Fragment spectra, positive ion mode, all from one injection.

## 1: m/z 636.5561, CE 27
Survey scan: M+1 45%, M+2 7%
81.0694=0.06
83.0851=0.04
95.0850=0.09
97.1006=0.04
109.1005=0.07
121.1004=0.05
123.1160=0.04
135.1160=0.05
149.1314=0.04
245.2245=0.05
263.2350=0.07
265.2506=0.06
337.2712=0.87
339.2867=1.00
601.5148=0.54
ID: diacylglycerol; DG 18:1_18:2; C39H70O5; [M+NH4]+. Eluted at 745 s.
Fragment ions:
- 601.5148 C39H69O4+ (loss of H2O + NH3)
- 339.2867 C21H39O3+
- 337.2712 C21H37O3+
- 265.2506 C18H33O+
- 263.2350 C18H31O+
- 245.2245 C18H29+
- 135.1160 C10H15+
- 123.1160 C9H15+
- 121.1004 C9H13+
- 109.1005 C8H13+
- 97.1006 C7H13+
- 95.0850 C7H11+
- 81.0694 C6H9+

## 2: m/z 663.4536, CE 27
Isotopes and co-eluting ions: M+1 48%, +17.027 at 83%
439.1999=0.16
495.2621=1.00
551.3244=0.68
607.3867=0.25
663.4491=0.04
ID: Tris(2,4-di-tert-butylphenyl)phosphate, C42H63O4P, [M+H]+, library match (level 2). SMILES c1cc(C(C)(C)C)cc(C(C)(C)C)c1OP(=O)(Oc1ccc(C(C)(C)C)cc1C(C)(C)C)Oc1ccc(C(C)(C)C)cc1C(C)(C)C. Belongs to Organic acids and derivatives > Organic phosphoric acids and derivatives. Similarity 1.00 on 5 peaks. Eluted at 746 s.
Fragment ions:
- 663.4491 C42H64O4P+ (precursor)
- 607.3867 C38H56O4P+ (loss of C4H8)
- 551.3244 C34H48O4P+ (loss of C8H16)
- 495.2621 C30H40O4P+ (loss of C12H24)
- 439.1999 C26H32O4P+

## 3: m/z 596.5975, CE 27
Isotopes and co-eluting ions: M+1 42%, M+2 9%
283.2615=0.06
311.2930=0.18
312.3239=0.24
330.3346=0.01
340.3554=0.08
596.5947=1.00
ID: Composition C38H78NO3+; not identified further. Class: Fatty Acyls. Eluted at 746 s.
Fragment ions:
- 596.5947 C38H78NO3+ (precursor)
- 340.3554 C22H46NO+
- 312.3239 C20H42NO+
- 311.2930 C20H39O2+
- 283.2615 C18H35O2+

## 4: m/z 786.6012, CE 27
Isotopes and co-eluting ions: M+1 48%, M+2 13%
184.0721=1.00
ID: Composition C44H85NO8P+; not identified further. Class: Glycerophospholipids. Eluted at 747 s.
Fragment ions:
- 184.0721 C5H15NO4P+

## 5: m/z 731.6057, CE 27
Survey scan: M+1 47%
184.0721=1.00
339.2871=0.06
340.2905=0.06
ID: sphingomyelin; SM 36:1;O2; C41H83N2O6P; [M+H]+. Sum composition; the individual chains are not resolved. Eluted at 748 s.
Fragment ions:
- 339.2871 C21H39O3+
- 184.0721 C5H15NO4P+

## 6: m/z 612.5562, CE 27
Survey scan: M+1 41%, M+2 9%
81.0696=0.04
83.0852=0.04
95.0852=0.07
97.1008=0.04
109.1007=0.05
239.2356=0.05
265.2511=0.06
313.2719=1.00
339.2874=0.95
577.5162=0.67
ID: [M+NH4]+ of DG 16:0_18:1, C37H70O5 (rule-based lipid annotation). Eluted at 748 s.
Fragment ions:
- 577.5162 C37H69O4+ (loss of H2O + NH3)
- 339.2874 C21H39O3+
- 313.2719 C19H37O3+
- 265.2511 C18H33O+
- 239.2356 C16H31O+
- 109.1007 C8H13+
- 95.0852 C7H11+

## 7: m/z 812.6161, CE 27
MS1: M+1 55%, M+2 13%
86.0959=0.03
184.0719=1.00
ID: Lipid PC 38:3 (C46H86NO8P, [M+H]+); chains and positions are not fixed. Eluted at 748 s.
Fragment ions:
- 184.0719 C5H15NO4P+

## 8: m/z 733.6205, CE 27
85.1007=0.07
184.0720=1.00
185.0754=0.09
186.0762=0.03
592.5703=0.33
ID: Lipid SM 36:0;O2 (C41H85N2O6P, [M+H]+); chains and positions are not fixed. Eluted at 748 s.
Fragment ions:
- 184.0720 C5H15NO4P+
- 85.1007 C6H13+

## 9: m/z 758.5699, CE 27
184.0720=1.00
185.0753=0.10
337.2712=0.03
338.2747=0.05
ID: Lipid PC 34:2 (C42H80NO8P, [M+H]+); chains and positions are not fixed. Eluted at 749 s.
Fragment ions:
- 184.0720 C5H15NO4P+

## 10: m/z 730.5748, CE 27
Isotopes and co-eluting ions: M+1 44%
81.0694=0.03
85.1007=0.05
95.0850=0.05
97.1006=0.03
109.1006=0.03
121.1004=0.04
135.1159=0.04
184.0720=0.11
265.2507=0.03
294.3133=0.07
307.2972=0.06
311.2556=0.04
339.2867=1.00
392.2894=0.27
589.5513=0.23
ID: Composition C41H81NO7P+; not identified further. Class: Glycerophospholipids. Eluted at 749 s.
Fragment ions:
- 589.5513 C39H73O3+ (loss of C2H8NO4P)
- 339.2867 C21H39O3+
- 311.2556 C19H35O3+
- 307.2972 C21H39O+
- 294.3133 C20H40N+
- 184.0720 C5H15NO4P+
- 135.1159 C10H15+
- 121.1004 C9H13+
- 95.0850 C7H11+
- 85.1007 C6H13+

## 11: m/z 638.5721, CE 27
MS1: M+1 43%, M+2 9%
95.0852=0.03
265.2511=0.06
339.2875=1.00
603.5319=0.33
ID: Fragments are those of a diacylglycerol. Mass fits DG 18:1_18:1, C39H72O5, as [M+NH4]+. Eluted at 749 s.
Fragment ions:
- 603.5319 C39H71O4+ (loss of H2O + NH3)
- 339.2875 C21H39O3+
- 265.2511 C18H33O+

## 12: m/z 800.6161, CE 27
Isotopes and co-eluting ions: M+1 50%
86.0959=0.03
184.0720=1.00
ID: C45H87NO8P+; most likely C45H86NO8P as [M+H]+. No structure assigned. Class: Glycerophospholipids. Eluted at 749 s.
Fragment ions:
- 184.0720 C5H15NO4P+

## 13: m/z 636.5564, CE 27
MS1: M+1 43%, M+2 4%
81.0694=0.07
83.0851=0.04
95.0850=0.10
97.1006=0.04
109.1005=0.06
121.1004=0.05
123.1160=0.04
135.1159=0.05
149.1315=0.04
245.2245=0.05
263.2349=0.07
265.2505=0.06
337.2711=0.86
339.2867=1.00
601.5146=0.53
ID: Head-group and chain ions give diacylglycerol: DG 18:1_18:2, C39H70O5, [M+NH4]+. Eluted at 751 s.
Fragment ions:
- 601.5146 C39H69O4+ (loss of H2O + NH3)
- 339.2867 C21H39O3+
- 337.2711 C21H37O3+
- 265.2505 C18H33O+
- 263.2349 C18H31O+
- 245.2245 C18H29+
- 135.1159 C10H15+
- 123.1160 C9H15+
- 121.1004 C9H13+
- 109.1005 C8H13+
- 97.1006 C7H13+
- 95.0850 C7H11+
- 81.0694 C6H9+

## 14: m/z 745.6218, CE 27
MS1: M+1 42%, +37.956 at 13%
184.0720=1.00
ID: C42H86N2O6P+; most likely C42H85N2O6P as [M+H]+. No structure assigned. Eluted at 751 s.
Fragment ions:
- 184.0720 C5H15NO4P+

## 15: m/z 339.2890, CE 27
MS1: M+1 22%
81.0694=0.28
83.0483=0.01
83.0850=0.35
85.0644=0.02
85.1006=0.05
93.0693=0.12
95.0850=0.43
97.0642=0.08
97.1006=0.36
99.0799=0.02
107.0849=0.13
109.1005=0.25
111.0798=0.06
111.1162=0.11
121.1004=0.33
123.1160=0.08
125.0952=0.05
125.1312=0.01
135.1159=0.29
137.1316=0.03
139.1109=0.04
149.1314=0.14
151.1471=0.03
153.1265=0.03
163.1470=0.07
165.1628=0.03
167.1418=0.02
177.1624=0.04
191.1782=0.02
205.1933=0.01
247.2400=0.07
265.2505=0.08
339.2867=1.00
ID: Composition C21H39O3+; not identified further. Class: Glycerolipids. Possibly formed in the source. Eluted at 751 s.
Fragment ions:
- 339.2867 C21H39O3+ (precursor)
- 265.2505 C18H33O+ (loss of C3H6O2)
- 247.2400 C18H31+ (loss of C3H8O3)
- 191.1782 C14H23+ (loss of C7H16O3)
- 177.1624 C13H21+ (loss of C8H18O3)
- 167.1418 C11H19O+ (loss of C10H20O2)
- 165.1628 C12H21+ (loss of C9H18O3)
- 163.1470 C12H19+ (loss of C9H20O3)
- 153.1265 C10H17O+ (loss of C11H22O2)
- 151.1471 C11H19+ (loss of C10H20O3)
- 149.1314 C11H17+ (loss of C10H22O3)
- 139.1109 C9H15O+
- 137.1316 C10H17+
- 135.1159 C10H15+
- 125.0952 C8H13O+
- 123.1160 C9H15+
- 121.1004 C9H13+
- 111.1162 C8H15+
- 111.0798 C7H11O+
- 109.1005 C8H13+
- 107.0849 C8H11+
- 99.0799 C6H11O+
- 97.1006 C7H13+
- 97.0642 C6H9O+
- 95.0850 C7H11+
- 93.0693 C7H9+
- 85.1006 C6H13+
- 85.0644 C5H9O+
- 83.0850 C6H11+
- 81.0694 C6H9+

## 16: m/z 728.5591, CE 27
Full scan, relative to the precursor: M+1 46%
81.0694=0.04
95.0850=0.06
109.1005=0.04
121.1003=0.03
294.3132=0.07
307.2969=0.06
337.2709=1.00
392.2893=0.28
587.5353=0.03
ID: Composition C41H79NO7P+; not identified further. Class: Glycerophospholipids. Eluted at 752 s.
Fragment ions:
- 337.2709 C21H37O3+
- 307.2969 C21H39O+
- 294.3132 C20H40N+
- 95.0850 C7H11+
- 81.0694 C6H9+

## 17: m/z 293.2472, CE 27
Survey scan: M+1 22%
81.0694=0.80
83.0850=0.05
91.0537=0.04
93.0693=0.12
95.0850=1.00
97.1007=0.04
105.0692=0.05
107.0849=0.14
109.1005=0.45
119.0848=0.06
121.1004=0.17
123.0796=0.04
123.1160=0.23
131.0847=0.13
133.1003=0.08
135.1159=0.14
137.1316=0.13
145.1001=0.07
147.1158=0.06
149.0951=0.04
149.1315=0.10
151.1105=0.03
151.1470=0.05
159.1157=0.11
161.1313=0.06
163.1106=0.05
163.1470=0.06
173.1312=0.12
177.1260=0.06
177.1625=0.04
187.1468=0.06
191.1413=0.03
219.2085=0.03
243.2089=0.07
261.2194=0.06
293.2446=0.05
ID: C19H33O2+; most likely C19H32O2 as [M+H]+. No structure assigned. Class: Fatty Acyls. Eluted at 752 s.
Fragment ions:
- 293.2446 C19H33O2+ (precursor)
- 261.2194 C18H29O+ (loss of CH4O)
- 243.2089 C18H27+ (loss of CH6O2)
- 177.1625 C13H21+ (loss of C6H12O2)
- 177.1260 C12H17O+ (loss of C7H16O)
- 163.1470 C12H19+ (loss of C7H14O2)
- 163.1106 C11H15O+ (loss of C8H18O)
- 161.1313 C12H17+ (loss of C7H16O2)
- 159.1157 C12H15+ (loss of C7H18O2)
- 151.1470 C11H19+ (loss of C8H14O2)
- 149.1315 C11H17+ (loss of C8H16O2)
- 147.1158 C11H15+ (loss of C8H18O2)
- 145.1001 C11H13+ (loss of C8H20O2)
- 137.1316 C10H17+ (loss of C9H16O2)
- 135.1159 C10H15+ (loss of C9H18O2)
- 133.1003 C10H13+ (loss of C9H20O2)
- 131.0847 C10H11+ (loss of C9H22O2)
- 123.1160 C9H15+ (loss of C10H18O2)
- 121.1004 C9H13+ (loss of C10H20O2)
- 119.0848 C9H11+ (loss of C10H22O2)
- 109.1005 C8H13+ (loss of C11H20O2)
- 107.0849 C8H11+ (loss of C11H22O2)
- 105.0692 C8H9+ (loss of C11H24O2)
- 95.0850 C7H11+ (loss of C12H22O2)
- 93.0693 C7H9+
- 91.0537 C7H7+
- 83.0850 C6H11+
- 81.0694 C6H9+

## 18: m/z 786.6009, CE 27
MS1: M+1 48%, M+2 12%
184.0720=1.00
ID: Composition C44H85NO8P+; not identified further. Class: Glycerophospholipids. Eluted at 752 s.
Fragment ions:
- 184.0720 C5H15NO4P+

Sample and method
Organism: Helicoverpa armigera
Mass spectrometer: Thermo Fusion Tribrid Orbitrap
Treatment: artificial diet (control)
Method: positive mode
Medium: artificial diet
Material: whole larvae
Time: late response (48 h)
Run details: sample source: Late
Study: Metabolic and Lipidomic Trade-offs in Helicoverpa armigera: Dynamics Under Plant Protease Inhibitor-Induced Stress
